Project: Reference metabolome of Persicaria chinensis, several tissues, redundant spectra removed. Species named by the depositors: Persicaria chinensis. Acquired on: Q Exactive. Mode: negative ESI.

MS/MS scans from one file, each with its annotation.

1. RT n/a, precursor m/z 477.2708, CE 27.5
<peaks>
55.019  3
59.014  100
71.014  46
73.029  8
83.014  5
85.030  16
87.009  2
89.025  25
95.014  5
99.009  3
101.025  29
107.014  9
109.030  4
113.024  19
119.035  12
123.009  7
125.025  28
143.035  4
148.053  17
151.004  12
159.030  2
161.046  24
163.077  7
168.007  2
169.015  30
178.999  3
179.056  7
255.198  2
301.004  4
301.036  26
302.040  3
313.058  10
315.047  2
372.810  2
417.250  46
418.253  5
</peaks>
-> Ion C23H41O10-, likely [M+CH3COO]- of C21H38O8; structure open. Likely class: Prenol lipids.
Peak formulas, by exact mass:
- 417.250 C21H37O8- (C2H4O2 lost)
- 179.056 C6H11O6-
- 169.015 C7H5O5-
- 163.077 C10H11O2-
- 161.046 C6H9O5-
- 148.053 C9H8O2-•
- 143.035 C6H7O4-
- 125.025 C6H5O3-
- 119.035 C4H7O4-
- 113.024 C5H5O3-
- 109.030 C6H5O2-
- 101.025 C4H5O3-
- 95.014 C5H3O2-
- 89.025 C3H5O3-
- 85.030 C4H5O2-
- 83.014 C4H3O2-
- 73.029 C3H5O2-
- 71.014 C3H3O2-
- 59.014 C2H3O2-

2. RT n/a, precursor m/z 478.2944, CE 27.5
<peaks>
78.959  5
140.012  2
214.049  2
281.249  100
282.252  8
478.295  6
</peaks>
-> lysophosphatidylethanolamine; LPE 18:1; C23H46NO7P; [M-H]-. Double-bond position and branching are not determined.
Peak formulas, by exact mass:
- 478.295 precursor
- 281.249 C18H33O2-
- 78.959 O3P-

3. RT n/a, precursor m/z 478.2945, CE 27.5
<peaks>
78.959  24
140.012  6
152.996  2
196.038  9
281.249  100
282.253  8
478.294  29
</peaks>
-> Level 3: LPE 18:1 | C23H46NO7P | [M-H]-.
Peak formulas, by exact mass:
- 478.294 precursor
- 281.249 C18H33O2-
- 196.038 C5H11NO5P-
- 140.012 C2H7NO4P-
- 78.959 O3P-

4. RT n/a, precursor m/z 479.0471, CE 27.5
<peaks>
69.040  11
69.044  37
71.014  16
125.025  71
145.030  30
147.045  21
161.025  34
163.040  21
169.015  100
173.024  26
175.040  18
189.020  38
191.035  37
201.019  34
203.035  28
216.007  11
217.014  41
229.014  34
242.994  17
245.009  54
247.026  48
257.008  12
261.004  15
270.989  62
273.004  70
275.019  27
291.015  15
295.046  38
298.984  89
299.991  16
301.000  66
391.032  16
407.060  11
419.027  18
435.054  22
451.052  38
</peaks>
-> Composition C20H15O14-; not identified further.
Peak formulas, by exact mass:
- 451.052 C19H15O13- (CO lost)
- 419.027 C18H11O12- (C2H4O2 lost)
- 391.032 C17H11O11- (C3H4O3 lost)
- 295.046 C13H11O8-
- 291.015 C13H7O8-
- 275.019 C13H7O7-
- 247.026 C12H7O6-
- 203.035 C11H7O4-
- 191.035 C10H7O4-
- 175.040 C10H7O3-
- 169.015 C7H5O5-
- 163.040 C9H7O3-
- 161.025 C9H5O3-
- 147.045 C9H7O2-
- 145.030 C9H5O2-
- 125.025 C6H5O3-
- 71.014 C3H3O2-

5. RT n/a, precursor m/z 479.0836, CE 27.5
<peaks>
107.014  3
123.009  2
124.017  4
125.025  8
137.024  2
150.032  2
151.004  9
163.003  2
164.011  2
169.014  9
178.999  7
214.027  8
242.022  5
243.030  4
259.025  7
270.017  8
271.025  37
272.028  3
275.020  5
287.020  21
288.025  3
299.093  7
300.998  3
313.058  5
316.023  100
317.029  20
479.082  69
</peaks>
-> [M-H]-, C21H20O13, Oc1c(O)cc(-c2oc3cc(O)cc(O)c3c(=O)c2OC2OC(CO)C(O)C(O)C2O)cc1O, Myricetin-3-O-galactoside [level 2] No standard was run, so an isomer is possible.
Peak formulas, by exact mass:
- 479.082 precursor
- 316.023 C15H8O8-•
- 259.025 C13H7O6-
- 243.030 C13H7O5-
- 169.014 C7H5O5-
- 137.024 C7H5O3-
- 125.025 C6H5O3-

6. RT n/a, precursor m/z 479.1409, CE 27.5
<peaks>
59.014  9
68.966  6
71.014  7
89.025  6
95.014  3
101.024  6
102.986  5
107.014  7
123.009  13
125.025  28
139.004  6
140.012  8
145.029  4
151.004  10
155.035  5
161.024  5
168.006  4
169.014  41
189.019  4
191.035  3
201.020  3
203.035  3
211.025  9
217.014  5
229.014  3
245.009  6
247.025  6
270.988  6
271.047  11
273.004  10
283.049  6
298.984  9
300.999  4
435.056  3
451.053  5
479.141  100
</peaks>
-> Ion C19H27O14-, likely [M-H]- of C19H28O14; structure open.
Peak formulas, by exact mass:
- 479.141 precursor
- 271.047 C11H11O8-
- 247.025 C12H7O6-
- 211.025 C9H7O6-
- 203.035 C11H7O4-
- 191.035 C10H7O4-
- 169.014 C7H5O5-
- 161.024 C9H5O3-
- 155.035 C7H7O4-
- 145.029 C9H5O2-
- 140.012 C6H4O4-•
- 125.025 C6H5O3-
- 101.024 C4H5O3-
- 95.014 C5H3O2-
- 89.025 C3H5O3-
- 71.014 C3H3O2-
- 59.014 C2H3O2-

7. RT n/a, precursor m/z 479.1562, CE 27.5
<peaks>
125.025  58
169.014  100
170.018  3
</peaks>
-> Ion C23H27O11-, likely [M-H]- of C23H28O11; structure open.
Peak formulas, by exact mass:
- 169.014 C7H5O5-
- 125.025 C6H5O3-

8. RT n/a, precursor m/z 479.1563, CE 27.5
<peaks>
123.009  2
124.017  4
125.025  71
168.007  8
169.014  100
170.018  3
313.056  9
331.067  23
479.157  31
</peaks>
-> Ion C23H27O11-, likely [M-H]- of C23H28O11; structure open.
Peak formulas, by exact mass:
- 479.157 precursor
- 331.067 C13H15O10-
- 313.056 C13H13O9-
- 169.014 C7H5O5-
- 125.025 C6H5O3-

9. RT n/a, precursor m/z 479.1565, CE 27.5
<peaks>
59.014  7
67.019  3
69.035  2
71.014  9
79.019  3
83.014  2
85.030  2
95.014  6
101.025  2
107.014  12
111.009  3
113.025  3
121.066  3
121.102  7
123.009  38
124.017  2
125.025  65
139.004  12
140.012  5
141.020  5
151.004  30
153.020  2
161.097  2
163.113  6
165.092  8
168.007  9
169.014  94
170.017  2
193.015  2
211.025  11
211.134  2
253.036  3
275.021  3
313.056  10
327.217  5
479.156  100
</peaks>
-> Level 3: related to the [M-H]- ion of Eucalmaidin B, CC(C)(O)C1CC=C(C(=O)OCC2OC(Oc3c(O)cc(C(=O)O)cc3O)C(O)C(O)C2O)CC1, with -H2O (-18.0106 Da). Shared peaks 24, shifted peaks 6. That gives C23H27O11-. Likely change: water lost: an anhydro form, or an in-source dehydration ion of the same compound. The scaffold is a hypothesis.
Peak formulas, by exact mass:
- 479.156 precursor
- 313.056 C13H13O9-
- 253.036 C11H9O7-
- 211.025 C9H7O6-
- 193.015 C9H5O5-
- 169.014 C7H5O5-
- 165.092 C10H13O2-
- 153.020 C7H5O4-
- 141.020 C6H5O4-
- 125.025 C6H5O3-
- 121.066 C8H9O-
- 113.025 C5H5O3-
- 101.025 C4H5O3-
- 95.014 C5H3O2-
- 85.030 C4H5O2-
- 83.014 C4H3O2-
- 79.019 C5H3O-
- 71.014 C3H3O2-
- 69.035 C4H5O-
- 67.019 C4H3O-
- 59.014 C2H3O2-

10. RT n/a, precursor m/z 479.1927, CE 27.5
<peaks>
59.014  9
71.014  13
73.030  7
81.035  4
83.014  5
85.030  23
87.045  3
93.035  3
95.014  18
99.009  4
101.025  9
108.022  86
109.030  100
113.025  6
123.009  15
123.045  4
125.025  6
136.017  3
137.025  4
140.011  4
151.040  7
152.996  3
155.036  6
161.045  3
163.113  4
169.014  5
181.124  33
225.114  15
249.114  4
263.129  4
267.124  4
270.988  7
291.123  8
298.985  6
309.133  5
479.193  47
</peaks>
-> Ion C24H31O10-, likely [M-H]- of C24H32O10; structure open.
Peak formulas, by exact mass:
- 479.193 precursor
- 225.114 C12H17O4-
- 181.124 C11H17O2-
- 169.014 C7H5O5-
- 163.113 C11H15O-
- 155.036 C7H7O4-
- 151.040 C8H7O3-
- 125.025 C6H5O3-
- 123.045 C7H7O2-
- 113.025 C5H5O3-
- 109.030 C6H5O2-
- 108.022 C6H4O2-•
- 101.025 C4H5O3-
- 99.009 C4H3O3-
- 95.014 C5H3O2-
- 85.030 C4H5O2-
- 83.014 C4H3O2-
- 73.030 C3H5O2-
- 71.014 C3H3O2-
- 59.014 C2H3O2-

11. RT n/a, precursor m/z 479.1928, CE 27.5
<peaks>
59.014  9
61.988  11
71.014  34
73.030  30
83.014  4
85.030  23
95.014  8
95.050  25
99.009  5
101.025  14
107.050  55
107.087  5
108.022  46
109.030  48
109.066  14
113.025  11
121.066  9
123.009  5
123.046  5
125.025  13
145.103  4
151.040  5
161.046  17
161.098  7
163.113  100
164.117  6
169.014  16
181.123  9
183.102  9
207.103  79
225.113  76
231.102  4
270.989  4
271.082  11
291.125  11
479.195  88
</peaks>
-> Composition C24H31O10-; not identified further.
Peak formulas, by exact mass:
- 479.195 precursor
- 291.125 C16H19O5-
- 271.082 C12H15O7-
- 225.113 C12H17O4-
- 207.103 C12H15O3-
- 183.102 C10H15O3-
- 181.123 C11H17O2-
- 169.014 C7H5O5-
- 163.113 C11H15O-
- 161.098 C11H13O-
- 161.046 C6H9O5-
- 151.040 C8H7O3-
- 145.103 C11H13-
- 125.025 C6H5O3-
- 123.046 C7H7O2-
- 121.066 C8H9O-
- 113.025 C5H5O3-
- 109.066 C7H9O-
- 109.030 C6H5O2-
- 108.022 C6H4O2-•
- 107.087 C8H11-
- 107.050 C7H7O-
- 101.025 C4H5O3-
- 99.009 C4H3O3-
- 95.050 C6H7O-
- 95.014 C5H3O2-
- 85.030 C4H5O2-
- 83.014 C4H3O2-
- 73.030 C3H5O2-
- 71.014 C3H3O2-
- 59.014 C2H3O2-

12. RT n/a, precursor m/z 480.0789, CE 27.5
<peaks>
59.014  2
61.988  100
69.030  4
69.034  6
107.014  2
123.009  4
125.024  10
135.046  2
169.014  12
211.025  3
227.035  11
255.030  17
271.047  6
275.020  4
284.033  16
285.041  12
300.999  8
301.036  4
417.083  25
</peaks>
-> The ion is best explained as C20H18NO13-.
Peak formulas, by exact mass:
- 301.036 C15H9O7-
- 285.041 C15H9O6-
- 284.033 C15H8O6-•
- 271.047 C11H11O8-
- 227.035 C13H7O4-
- 169.014 C7H5O5-
- 125.024 C6H5O3-
- 69.034 C4H5O-

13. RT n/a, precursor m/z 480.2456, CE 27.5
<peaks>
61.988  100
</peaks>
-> Formula only (level 4): ion C21H38NO11-; adduct uncertain.

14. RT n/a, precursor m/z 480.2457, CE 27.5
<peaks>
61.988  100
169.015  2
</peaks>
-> Unassigned.

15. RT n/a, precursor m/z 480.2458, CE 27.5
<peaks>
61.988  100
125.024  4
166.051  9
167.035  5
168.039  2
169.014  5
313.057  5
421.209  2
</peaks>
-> Level 4: C21H38NO11-.
Peak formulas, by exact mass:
- 169.014 C7H5O5-
- 167.035 C8H7O4-
- 166.051 C8H8NO3-

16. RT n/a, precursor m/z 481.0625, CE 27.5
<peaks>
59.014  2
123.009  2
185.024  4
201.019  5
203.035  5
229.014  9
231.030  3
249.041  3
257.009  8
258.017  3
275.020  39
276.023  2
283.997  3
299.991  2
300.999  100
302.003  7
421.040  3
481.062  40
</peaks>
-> Ion C20H17O14-, likely [M-H]- of C20H18O14; structure open. Likely class: Tannins.
Peak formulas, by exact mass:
- 481.062 precursor
- 275.020 C13H7O7-
- 203.035 C11H7O4-

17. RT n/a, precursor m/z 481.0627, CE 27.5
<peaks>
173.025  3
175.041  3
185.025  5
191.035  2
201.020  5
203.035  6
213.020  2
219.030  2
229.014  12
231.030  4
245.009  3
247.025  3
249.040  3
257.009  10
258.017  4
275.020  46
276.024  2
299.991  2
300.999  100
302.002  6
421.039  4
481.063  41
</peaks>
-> Ion C20H17O14-, likely [M-H]- of C20H18O14; structure open.
Peak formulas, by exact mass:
- 481.063 precursor
- 275.020 C13H7O7-
- 231.030 C12H7O5-
- 203.035 C11H7O4-

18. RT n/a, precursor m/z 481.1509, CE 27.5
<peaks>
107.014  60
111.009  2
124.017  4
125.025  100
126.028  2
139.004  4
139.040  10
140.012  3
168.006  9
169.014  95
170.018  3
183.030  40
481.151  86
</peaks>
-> Ion formula probably C26H25O9-.
Peak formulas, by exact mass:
- 481.151 precursor
- 183.030 C8H7O5-
- 169.014 C7H5O5-
- 139.040 C7H7O3-
- 125.025 C6H5O3-
